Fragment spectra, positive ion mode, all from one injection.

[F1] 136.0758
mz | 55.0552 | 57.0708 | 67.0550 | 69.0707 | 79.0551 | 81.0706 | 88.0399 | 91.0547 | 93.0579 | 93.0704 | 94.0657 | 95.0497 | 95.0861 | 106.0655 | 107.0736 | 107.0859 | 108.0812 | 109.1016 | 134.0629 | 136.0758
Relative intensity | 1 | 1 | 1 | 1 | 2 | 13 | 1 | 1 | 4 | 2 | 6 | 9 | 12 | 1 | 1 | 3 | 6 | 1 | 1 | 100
annotation | C4H7+ (loss of C4H3NO) | - | C5H7+ (loss of C3H3NO) | C5H9+ (loss of C3HNO) | C6H7+ (loss of C2H3NO) | C6H9+ (loss of C2HNO) | - | C7H7+ (loss of CH3NO) | C6H7N+• | C7H9+ (loss of HNCO) | C6H8N+ (loss of C2H2O) | C6H7O+ (loss of C2H3N) | - | C7H8N+ (loss of CH2O) | - | - | C7H10N+ (loss of CO) | - | - | precursor
Annotation?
Ion formula C8H10NO+; adduct and structure open. Retention 3 s.

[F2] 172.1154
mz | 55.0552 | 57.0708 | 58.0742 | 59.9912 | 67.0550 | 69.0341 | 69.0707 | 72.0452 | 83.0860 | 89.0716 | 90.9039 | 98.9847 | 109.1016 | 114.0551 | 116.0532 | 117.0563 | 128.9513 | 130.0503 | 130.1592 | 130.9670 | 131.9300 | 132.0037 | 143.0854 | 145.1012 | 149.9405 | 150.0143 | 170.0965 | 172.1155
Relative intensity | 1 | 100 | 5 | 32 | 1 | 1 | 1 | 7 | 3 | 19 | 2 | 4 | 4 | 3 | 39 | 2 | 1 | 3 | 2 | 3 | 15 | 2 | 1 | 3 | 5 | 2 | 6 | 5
annotation | - | C4H9+ | - | CH2NS+ | - | - | - | - | - | - | - | - | C8H13+ (loss of CH5NS) | - | C5H10NS+ (loss of C4H8) | - | - | - | - | - | - | - | - | - | - | - | - | precursor
What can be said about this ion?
C9H18NS+; most likely C9H17NS as [M+H]+. No structure assigned. Retention 3 s.
Candidates for C9H17NS [M+H]+, with the chance of each: 15% CC(C)CCCCCN=C=S (in silico); 9% 1-isothiocyanato-2,4,4-trimethylpentane, CC(CN=C=S)CC(C)(C)C; 7% 2-isothiocyanato-2,4,4-trimethylpentane, CC(C)(C)CC(C)(C)N=C=S; 69% something else

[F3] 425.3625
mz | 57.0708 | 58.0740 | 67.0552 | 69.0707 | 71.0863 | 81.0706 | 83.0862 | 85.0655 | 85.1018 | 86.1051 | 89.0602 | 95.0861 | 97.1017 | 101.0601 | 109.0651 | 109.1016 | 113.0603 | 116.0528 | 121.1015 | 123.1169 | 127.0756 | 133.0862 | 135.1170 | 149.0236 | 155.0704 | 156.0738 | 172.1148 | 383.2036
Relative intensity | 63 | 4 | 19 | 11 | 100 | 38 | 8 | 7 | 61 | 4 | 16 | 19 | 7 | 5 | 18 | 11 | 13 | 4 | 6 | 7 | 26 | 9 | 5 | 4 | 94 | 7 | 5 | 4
annotation | C4H9+ | - | C5H7+ | C5H9+ | C5H11+ | C6H9+ | C6H11+ | C5H9O+ | C6H13+ | - | - | C7H11+ | C7H13+ | C5H9O2+ | C7H9O+ | C8H13+ | C6H9O2+ | - | C9H13+ | C9H15+ | C7H11O2+ | - | C10H15+ | - | C8H11O3+ | - | - | -
Best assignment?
C26H49O4+; most likely C26H48O4 as [M+H]+. No structure assigned. Retention 6 s.
Candidates for C26H48O4 [M+H]+, with the chance of each: 20% DINCH, CC(C)CCCCCCOC(=O)C1CCCCC1C(=O)OCCCCCCC(C)C; 10% CC(C)CCCCCCCCCCCCCCCOC(=O)C1CCCCC1C(=O)O; 70% something else

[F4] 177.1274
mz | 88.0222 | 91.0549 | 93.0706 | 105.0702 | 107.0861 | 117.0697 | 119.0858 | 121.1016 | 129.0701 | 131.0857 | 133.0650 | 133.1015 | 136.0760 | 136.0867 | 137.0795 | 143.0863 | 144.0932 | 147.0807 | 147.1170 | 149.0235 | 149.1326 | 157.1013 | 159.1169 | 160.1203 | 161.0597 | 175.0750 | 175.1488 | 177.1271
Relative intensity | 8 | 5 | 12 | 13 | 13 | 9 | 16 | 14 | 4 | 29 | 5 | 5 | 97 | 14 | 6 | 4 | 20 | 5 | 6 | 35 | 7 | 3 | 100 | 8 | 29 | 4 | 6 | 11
annotation | - | C7H7+ (loss of C5H10O) | C7H9+ (loss of C5H8O) | C8H9+ (loss of C4H8O) | C8H11+ (loss of C4H6O) | C9H9+ (loss of C3H8O) | C9H11+ (loss of C3H6O) | C9H13+ (loss of C3H4O) | - | C10H11+ (loss of C2H6O) | C9H9O+ (loss of C3H8) | C10H13+ (loss of C2H4O) | - | - | - | C11H11+ (loss of CH6O) | C11H12+• | C10H11O+ (loss of C2H6) | C11H15+ (loss of CH2O) | - | C11H17+ (loss of CO) | - | C12H15+ (loss of H2O) | - | - | - | - | precursor
Identity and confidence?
Ion formula C12H17O+; adduct and structure open. Retention 8 s.

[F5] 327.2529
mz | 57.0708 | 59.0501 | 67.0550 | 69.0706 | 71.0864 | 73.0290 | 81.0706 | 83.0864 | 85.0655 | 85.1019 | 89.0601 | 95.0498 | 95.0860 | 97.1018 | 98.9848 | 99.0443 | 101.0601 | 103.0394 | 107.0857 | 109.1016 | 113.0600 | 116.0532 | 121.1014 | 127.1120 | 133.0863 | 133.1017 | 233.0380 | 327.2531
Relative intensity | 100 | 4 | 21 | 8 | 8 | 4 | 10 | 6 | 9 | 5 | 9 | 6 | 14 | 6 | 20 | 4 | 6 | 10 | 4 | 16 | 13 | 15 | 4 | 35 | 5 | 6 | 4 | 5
annotation | C4H9+ | C3H7O+ | C5H7+ | C5H9+ | C5H11+ | C3H5O2+ | C6H9+ | C6H11+ | C5H9O+ | C6H13+ | - | C6H7O+ | C7H11+ | C7H13+ | - | C5H7O2+ | C5H9O2+ | C4H7O3+ | C8H11+ | C8H13+ | C6H9O2+ | - | C9H13+ | C8H15O+ | - | C10H13+ | - | precursor
What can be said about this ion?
Ion formula C19H35O4+; adduct and structure open. May be an in-source fragment. Retention 8 s.

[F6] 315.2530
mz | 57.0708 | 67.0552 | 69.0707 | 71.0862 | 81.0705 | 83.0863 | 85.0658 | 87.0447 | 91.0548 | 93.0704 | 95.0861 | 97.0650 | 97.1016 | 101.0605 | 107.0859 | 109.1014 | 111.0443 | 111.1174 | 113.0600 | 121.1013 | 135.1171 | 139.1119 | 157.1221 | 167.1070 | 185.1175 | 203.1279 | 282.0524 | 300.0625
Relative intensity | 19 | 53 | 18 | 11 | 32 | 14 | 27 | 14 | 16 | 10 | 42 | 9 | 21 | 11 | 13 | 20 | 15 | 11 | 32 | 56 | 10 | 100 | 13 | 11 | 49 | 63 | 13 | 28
annotation | C4H9+ | C5H7+ | C5H9+ | C5H11+ | C6H9+ | C6H11+ | C5H9O+ | C4H7O2+ | C7H7+ | C7H9+ | C7H11+ | C6H9O+ | C7H13+ | C5H9O2+ | C8H11+ | C8H13+ | C6H7O2+ | C8H15+ | C6H9O2+ | C9H13+ | C10H15+ | C9H15O+ | C9H17O2+ | C10H15O2+ | C10H17O3+ | C10H19O4+ | - | -
Best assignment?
C18H35O4+; most likely C18H34O4 as [M+H]+. No structure assigned. Retention 11 s.

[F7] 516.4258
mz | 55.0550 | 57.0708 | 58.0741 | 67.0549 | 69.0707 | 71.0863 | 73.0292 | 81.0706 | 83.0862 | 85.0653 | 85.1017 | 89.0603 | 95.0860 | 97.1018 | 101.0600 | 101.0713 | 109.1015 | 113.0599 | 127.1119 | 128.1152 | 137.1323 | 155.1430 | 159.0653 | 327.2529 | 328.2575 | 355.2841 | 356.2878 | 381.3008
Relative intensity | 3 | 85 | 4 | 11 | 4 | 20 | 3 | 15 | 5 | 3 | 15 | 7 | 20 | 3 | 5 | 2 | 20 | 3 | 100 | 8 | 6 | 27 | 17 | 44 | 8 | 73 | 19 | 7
annotation | - | C4H9+ | - | C5H7+ | C5H9+ | C5H11+ | - | C6H9+ | C6H11+ | - | C6H13+ | - | C7H11+ | - | C5H9O2+ | - | C8H13+ | - | C8H15O+ | - | C10H17+ | C10H19O+ | C7H11O4+ | - | - | - | - | -
Best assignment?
C29H58NO6+; most likely C29H54O6 as [M+NH4]+. No structure assigned. Likely class: Glycerolipids. Retention 17 s.

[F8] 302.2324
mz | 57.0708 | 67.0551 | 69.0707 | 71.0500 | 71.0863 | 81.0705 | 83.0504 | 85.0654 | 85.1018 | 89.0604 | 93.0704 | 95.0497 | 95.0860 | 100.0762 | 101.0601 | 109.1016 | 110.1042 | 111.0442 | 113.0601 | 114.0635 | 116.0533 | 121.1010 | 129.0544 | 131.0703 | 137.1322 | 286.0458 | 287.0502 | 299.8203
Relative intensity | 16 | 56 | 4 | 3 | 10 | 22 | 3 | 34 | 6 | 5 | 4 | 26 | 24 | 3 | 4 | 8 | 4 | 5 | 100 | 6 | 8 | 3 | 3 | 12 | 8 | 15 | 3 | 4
annotation | C4H9+ | C5H7+ | C5H9+ | - | C5H11+ | C6H9+ | - | C5H9O+ | C6H13+ | - | - | C6H7O+ | C7H11+ | - | - | C8H13+ | - | C6H7O2+ | C6H9O2+ | - | - | - | - | C6H11O3+ | C10H17+ | - | - | -
Annotation?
C16H32NO4+; most likely C16H28O4 as [M+NH4]+. No structure assigned. Retention 19 s.

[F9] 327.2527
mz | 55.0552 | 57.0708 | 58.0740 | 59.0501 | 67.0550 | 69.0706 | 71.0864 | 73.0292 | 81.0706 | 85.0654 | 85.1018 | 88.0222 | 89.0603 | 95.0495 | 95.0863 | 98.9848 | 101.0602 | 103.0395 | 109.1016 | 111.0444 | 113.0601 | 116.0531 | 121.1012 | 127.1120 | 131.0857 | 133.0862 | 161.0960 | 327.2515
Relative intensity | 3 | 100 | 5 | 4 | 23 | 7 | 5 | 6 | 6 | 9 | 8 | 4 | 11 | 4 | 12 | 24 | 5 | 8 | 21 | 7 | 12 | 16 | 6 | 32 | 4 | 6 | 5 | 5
annotation | - | C4H9+ | - | C3H7O+ | C5H7+ | C5H9+ | C5H11+ | C3H5O2+ | C6H9+ | C5H9O+ | C6H13+ | - | - | C6H7O+ | C7H11+ | - | C5H9O2+ | C4H7O3+ | C8H13+ | C6H7O2+ | C6H9O2+ | - | C9H13+ | C8H15O+ | - | - | C11H13O+ | precursor
What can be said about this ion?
Ion formula C19H35O4+; adduct and structure open. May be an in-source fragment. Retention 20 s.

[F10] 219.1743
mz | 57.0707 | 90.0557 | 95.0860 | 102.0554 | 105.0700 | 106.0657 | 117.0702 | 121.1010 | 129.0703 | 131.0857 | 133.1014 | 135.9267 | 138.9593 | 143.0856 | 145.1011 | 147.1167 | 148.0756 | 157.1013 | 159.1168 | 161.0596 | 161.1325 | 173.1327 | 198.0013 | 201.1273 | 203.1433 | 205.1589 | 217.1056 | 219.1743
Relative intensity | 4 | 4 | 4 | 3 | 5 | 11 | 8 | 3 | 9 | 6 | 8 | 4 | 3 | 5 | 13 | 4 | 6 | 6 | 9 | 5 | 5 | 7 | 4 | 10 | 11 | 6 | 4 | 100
annotation | C4H9+ | - | C7H11+ | - | C8H9+ | - | C9H9+ | C9H13+ (loss of C6H10O) | - | C10H11+ (loss of C5H12O) | C10H13+ (loss of C5H10O) | - | - | - | C11H13+ (loss of C4H10O) | C11H15+ (loss of C4H8O) | - | C12H13+ (loss of C3H10O) | C12H15+ (loss of C3H8O) | - | C12H17+ (loss of C3H6O) | C13H17+ (loss of C2H6O) | - | - | C14H19O+ (loss of CH4) | C14H21O+ (loss of CH2) | - | precursor
Best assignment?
Ion formula C15H23O+; adduct and structure open. Retention 21 s.

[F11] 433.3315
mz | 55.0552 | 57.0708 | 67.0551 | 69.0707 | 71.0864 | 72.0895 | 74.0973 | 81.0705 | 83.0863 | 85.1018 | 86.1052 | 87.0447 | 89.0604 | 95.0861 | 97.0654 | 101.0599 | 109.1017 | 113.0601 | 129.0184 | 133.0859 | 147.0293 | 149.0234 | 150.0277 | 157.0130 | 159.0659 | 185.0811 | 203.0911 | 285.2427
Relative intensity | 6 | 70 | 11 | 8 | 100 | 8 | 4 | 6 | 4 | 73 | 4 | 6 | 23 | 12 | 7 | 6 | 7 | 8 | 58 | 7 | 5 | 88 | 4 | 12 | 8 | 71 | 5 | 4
annotation | C4H7+ | C4H9+ | C5H7+ | C5H9+ | C5H11+ | - | - | C6H9+ | C6H11+ | C6H13+ | - | C4H7O2+ | - | C7H11+ | C6H9O+ | C5H9O2+ | C8H13+ | C6H9O2+ | C5H5O4+ | - | - | C8H5O3+ | - | - | C7H11O4+ | C9H13O4+ | - | C17H33O3+
Which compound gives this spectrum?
Ion formula C27H45O4+; adduct and structure open. Retention 22 s.

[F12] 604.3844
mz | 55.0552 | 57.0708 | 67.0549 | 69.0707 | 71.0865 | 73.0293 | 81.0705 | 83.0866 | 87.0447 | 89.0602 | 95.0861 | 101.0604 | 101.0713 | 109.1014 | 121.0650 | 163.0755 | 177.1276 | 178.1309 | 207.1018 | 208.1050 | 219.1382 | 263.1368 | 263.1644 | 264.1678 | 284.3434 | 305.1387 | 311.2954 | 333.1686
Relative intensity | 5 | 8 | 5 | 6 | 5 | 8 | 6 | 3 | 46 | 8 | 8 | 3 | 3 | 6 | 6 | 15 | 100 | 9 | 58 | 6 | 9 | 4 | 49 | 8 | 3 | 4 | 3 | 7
annotation | C4H7+ | C4H9+ | C5H7+ | C5H9+ | C5H11+ | C3H5O2+ | C6H9+ | - | C4H7O2+ | - | C7H11+ | - | - | C8H13+ | C8H9O+ | C10H11O2+ | C12H17O+ | - | C12H15O3+ | - | C14H19O2+ | - | C16H23O3+ | - | - | C17H21O5+ | - | -
Best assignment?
Cc1cc(CCC(=O)OCCOCCOCCOC(=O)CCc2cc(C)c(O)c(C(C)(C)C)c2)cc(C(C)(C)C)c1O or a close isomer (C34H50O8, [M+NH4]+). Likely class: Benzene and substituted derivatives. Retention 22 s.
Candidates for C34H50O8 [M+NH4]+, with the chance of each: 41% Cc1cc(CCC(=O)OCCOCCOCCOC(=O)CCc2cc(C)c(O)c(C(C)(C)C)c2)cc(C(C)(C)C)c1O; 59% something else

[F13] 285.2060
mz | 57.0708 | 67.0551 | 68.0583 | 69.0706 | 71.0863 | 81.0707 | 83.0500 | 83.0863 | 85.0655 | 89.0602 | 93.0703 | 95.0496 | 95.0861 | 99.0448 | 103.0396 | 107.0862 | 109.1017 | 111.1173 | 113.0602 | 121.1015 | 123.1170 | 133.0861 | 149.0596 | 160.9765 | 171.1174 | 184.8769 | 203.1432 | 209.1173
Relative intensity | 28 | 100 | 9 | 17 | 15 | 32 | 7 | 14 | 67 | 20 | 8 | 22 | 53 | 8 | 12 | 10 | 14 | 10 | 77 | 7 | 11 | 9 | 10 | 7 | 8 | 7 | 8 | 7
annotation | C4H9+ | C5H7+ | - | C5H9+ | C5H11+ | C6H9+ | C5H7O+ | C6H11+ | C5H9O+ | - | C7H9+ | C6H7O+ | C7H11+ | C5H7O2+ | C4H7O3+ | C8H11+ | C8H13+ | C8H15+ | C6H9O2+ | C9H13+ | C9H15+ | - | C9H9O2+ | - | C13H15+ | - | C14H19O+ (loss of C2H10O3) | -
Best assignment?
Ion formula C16H29O4+; adduct and structure open. Retention 24 s.

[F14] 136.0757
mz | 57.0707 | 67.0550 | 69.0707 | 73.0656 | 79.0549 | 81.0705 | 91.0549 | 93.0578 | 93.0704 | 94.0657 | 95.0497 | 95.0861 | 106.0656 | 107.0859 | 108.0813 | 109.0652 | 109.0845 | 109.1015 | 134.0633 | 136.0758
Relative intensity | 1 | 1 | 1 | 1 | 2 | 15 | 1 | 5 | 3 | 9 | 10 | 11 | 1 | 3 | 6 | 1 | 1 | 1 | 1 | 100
annotation | - | C5H7+ (loss of C3H3NO) | C5H9+ (loss of C3HNO) | - | C6H7+ (loss of C2H3NO) | C6H9+ (loss of C2HNO) | C7H7+ (loss of CH3NO) | C6H7N+• | C7H9+ (loss of HNCO) | C6H8N+ (loss of C2H2O) | C6H7O+ (loss of C2H3N) | - | C7H8N+ (loss of CH2O) | - | C7H10N+ (loss of CO) | - | - | - | - | precursor
What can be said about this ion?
Ion formula C8H10NO+; adduct and structure open. Retention 25 s.

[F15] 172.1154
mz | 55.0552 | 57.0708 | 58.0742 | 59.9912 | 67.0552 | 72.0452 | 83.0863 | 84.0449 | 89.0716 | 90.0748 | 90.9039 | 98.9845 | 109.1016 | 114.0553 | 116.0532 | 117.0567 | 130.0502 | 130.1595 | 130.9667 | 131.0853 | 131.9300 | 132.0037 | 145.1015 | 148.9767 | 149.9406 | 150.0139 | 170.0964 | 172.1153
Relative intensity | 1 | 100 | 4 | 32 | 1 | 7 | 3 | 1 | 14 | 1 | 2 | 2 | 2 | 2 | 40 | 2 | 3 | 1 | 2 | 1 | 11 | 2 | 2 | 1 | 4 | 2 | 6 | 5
annotation | - | C4H9+ | - | CH2NS+ | - | - | - | - | - | - | - | - | - | - | C5H10NS+ (loss of C4H8) | - | - | - | - | - | - | - | - | - | - | - | - | precursor
Annotation?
C9H18NS+; most likely C9H17NS as [M+H]+. No structure assigned. Retention 26 s.
Candidates for C9H17NS [M+H]+, with the chance of each: 15% CC(C)CCCCCN=C=S (in silico); 9% 1-isothiocyanato-2,4,4-trimethylpentane, CC(CN=C=S)CC(C)(C)C; 7% 2-isothiocyanato-2,4,4-trimethylpentane, CC(C)(C)CC(C)(C)N=C=S; 69% something else

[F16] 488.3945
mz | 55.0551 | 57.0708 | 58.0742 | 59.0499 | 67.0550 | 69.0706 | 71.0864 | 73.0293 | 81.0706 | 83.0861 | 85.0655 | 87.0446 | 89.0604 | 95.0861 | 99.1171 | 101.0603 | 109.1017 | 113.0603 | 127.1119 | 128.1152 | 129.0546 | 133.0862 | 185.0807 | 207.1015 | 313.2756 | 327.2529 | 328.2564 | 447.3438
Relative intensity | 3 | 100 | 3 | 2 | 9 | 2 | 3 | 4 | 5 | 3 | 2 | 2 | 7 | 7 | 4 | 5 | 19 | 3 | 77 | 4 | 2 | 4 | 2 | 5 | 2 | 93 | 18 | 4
annotation | - | C4H9+ | - | - | C5H7+ | - | - | C3H5O2+ | C6H9+ | - | - | - | - | C7H11+ | C7H15+ | C5H9O2+ | C8H13+ | - | C8H15O+ | - | - | - | - | C12H15O3+ | - | - | - | -
What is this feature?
Tentative composition C27H54NO6+. Retention 28 s.

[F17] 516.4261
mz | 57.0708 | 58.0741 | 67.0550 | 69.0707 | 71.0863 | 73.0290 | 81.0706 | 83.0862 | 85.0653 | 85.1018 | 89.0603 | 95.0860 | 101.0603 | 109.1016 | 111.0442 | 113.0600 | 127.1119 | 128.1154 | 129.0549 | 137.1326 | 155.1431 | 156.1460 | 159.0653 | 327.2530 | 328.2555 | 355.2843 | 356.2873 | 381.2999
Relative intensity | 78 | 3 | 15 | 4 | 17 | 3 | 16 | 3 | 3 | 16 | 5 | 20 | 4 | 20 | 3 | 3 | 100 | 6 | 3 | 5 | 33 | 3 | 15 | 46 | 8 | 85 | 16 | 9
annotation | C4H9+ | - | C5H7+ | - | C5H11+ | - | C6H9+ | - | - | C6H13+ | - | C7H11+ | - | C8H13+ | - | - | C8H15O+ | - | - | C10H17+ | C10H19O+ | - | C7H11O4+ | - | - | - | - | -
What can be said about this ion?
C29H58NO6+; most likely C29H54O6 as [M+NH4]+. No structure assigned. Likely class: Glycerolipids. Retention 28 s.

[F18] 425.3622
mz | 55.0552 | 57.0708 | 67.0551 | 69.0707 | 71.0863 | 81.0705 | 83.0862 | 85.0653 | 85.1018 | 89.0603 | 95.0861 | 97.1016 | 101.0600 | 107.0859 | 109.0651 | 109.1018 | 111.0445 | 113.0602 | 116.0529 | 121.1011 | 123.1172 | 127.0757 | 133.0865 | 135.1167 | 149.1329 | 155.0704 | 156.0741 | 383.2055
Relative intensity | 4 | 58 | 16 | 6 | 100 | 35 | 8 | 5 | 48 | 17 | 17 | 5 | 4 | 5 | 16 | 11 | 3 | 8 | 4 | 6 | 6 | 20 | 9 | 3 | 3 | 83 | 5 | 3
annotation | - | C4H9+ | C5H7+ | C5H9+ | C5H11+ | C6H9+ | C6H11+ | C5H9O+ | C6H13+ | - | C7H11+ | C7H13+ | - | C8H11+ | C7H9O+ | C8H13+ | - | C6H9O2+ | - | C9H13+ | C9H15+ | C7H11O2+ | - | - | - | C8H11O3+ | - | -
Best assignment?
C26H49O4+; most likely C26H48O4 as [M+H]+. No structure assigned. Retention 30 s.
Candidates for C26H48O4 [M+H]+, with the chance of each: 20% DINCH, CC(C)CCCCCCOC(=O)C1CCCCC1C(=O)OCCCCCCC(C)C; 10% CC(C)CCCCCCCCCCCCCCCOC(=O)C1CCCCC1C(=O)O; 70% something else

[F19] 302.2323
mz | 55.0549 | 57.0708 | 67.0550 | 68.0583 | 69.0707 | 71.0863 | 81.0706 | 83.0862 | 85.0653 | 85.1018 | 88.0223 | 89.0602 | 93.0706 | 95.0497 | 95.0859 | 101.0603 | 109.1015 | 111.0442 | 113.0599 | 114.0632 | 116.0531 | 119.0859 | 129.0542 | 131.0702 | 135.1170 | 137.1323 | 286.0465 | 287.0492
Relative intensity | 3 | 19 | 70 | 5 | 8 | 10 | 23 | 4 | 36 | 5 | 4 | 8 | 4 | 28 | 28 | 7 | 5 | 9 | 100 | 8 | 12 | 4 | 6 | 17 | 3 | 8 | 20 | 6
annotation | - | C4H9+ | C5H7+ | - | C5H9+ | C5H11+ | C6H9+ | C6H11+ | C5H9O+ | C6H13+ | - | - | - | C6H7O+ | C7H11+ | C5H9O2+ | C8H13+ | C6H7O2+ | C6H9O2+ | - | - | - | C6H9O3+ | C6H11O3+ | - | C10H17+ | - | -
Annotation?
C16H32NO4+; most likely C16H28O4 as [M+NH4]+. No structure assigned. Retention 31 s.

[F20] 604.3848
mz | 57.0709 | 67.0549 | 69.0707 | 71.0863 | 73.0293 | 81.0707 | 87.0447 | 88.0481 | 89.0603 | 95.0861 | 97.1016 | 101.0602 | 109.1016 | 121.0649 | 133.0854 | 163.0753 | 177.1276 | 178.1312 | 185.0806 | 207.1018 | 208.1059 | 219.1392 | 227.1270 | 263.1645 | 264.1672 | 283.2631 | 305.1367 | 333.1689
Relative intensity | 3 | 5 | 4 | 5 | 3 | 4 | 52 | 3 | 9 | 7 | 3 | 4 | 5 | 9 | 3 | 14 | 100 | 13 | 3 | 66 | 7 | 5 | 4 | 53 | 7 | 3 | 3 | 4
annotation | - | C5H7+ | - | C5H11+ | - | C6H9+ | C4H7O2+ | - | - | C7H11+ | - | C5H9O2+ | C8H13+ | C8H9O+ | - | C10H11O2+ | C12H17O+ | - | - | C12H15O3+ | - | C14H19O2+ | - | C16H23O3+ | - | - | - | -
Which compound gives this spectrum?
Cc1cc(CCC(=O)OCCOCCOCCOC(=O)CCc2cc(C)c(O)c(C(C)(C)C)c2)cc(C(C)(C)C)c1O or a close isomer (C34H50O8, [M+NH4]+). Likely class: Benzene and substituted derivatives. Retention 34 s.
Candidates for C34H50O8 [M+NH4]+, with the chance of each: 42% Cc1cc(CCC(=O)OCCOCCOCCOC(=O)CCc2cc(C)c(O)c(C(C)(C)C)c2)cc(C(C)(C)C)c1O; 58% something else

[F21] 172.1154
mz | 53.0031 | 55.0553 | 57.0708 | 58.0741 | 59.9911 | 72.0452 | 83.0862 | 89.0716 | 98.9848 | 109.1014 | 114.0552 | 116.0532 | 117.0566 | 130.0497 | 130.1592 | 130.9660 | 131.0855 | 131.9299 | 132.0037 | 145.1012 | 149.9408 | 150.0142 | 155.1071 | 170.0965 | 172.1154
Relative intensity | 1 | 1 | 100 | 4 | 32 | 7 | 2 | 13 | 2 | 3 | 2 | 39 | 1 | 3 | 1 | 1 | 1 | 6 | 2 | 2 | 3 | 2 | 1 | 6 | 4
annotation | - | - | C4H9+ | - | CH2NS+ | - | - | - | - | - | - | C5H10NS+ (loss of C4H8) | - | - | - | - | - | - | - | - | - | - | - | - | precursor
Which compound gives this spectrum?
C9H18NS+; most likely C9H17NS as [M+H]+. No structure assigned. Retention 37 s.
Candidates for C9H17NS [M+H]+, with the chance of each: 15% CC(C)CCCCCN=C=S (in silico); 9% 1-isothiocyanato-2,4,4-trimethylpentane, CC(CN=C=S)CC(C)(C)C; 7% 2-isothiocyanato-2,4,4-trimethylpentane, CC(C)(C)CC(C)(C)N=C=S; 69% something else

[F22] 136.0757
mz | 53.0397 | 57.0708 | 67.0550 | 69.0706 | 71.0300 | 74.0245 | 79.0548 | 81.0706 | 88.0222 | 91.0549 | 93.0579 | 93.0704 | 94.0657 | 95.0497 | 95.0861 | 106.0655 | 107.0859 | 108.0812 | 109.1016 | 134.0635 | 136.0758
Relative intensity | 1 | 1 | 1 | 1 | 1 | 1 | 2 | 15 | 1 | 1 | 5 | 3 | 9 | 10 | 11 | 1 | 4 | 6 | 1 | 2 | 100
annotation | - | - | C5H7+ (loss of C3H3NO) | C5H9+ (loss of C3HNO) | - | - | C6H7+ (loss of C2H3NO) | C6H9+ (loss of C2HNO) | - | C7H7+ (loss of CH3NO) | C6H7N+• | C7H9+ (loss of HNCO) | C6H8N+ (loss of C2H2O) | C6H7O+ (loss of C2H3N) | - | C7H8N+ (loss of CH2O) | - | C7H10N+ (loss of CO) | - | - | precursor
What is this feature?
Ion formula C8H10NO+; adduct and structure open. May be an in-source fragment. Retention 37 s.

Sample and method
Organism or sample type: Streptomyces nojiriensis
MS platform: Q Exactive HF
Preparation in this study: Culture extract analysed by LC-MS/MS on a Q Exactive HF; HPLC with UV detection at 310 and 420 nm; molecular networking on GNPS.
Strain: JCM 3382
Genotype: wild type
Genome: CP071139
Material: culture extract
Project: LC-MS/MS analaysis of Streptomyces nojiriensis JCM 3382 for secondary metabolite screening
